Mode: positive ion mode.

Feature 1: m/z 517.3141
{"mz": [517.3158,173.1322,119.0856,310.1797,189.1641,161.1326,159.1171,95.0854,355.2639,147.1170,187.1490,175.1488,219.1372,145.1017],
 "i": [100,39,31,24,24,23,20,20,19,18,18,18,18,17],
 "label": ["precursor","C13H17+","C9H11+","","C14H21+","C12H17+","C12H15+","C7H11+","C24H35O2+","C11H15+","C14H19+","C13H19+","C14H19O2+","C11H13+"]}
Call: Ion C30H45O7+, likely [M+H]+ of C30H44O7; structure open. Estimated probability 0.90. RT = 4.3 min

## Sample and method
Species: Mus musculus
Mass spectrometer: Q Exactive
Study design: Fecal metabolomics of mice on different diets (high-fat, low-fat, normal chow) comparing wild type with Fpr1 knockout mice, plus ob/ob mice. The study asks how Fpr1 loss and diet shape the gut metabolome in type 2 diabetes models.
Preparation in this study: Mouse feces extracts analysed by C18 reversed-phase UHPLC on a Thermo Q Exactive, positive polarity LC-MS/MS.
Medium: normal chow diet
Genotype: ob/ob leptin-deficient
Material: feces
Study: SEED - Fpr1
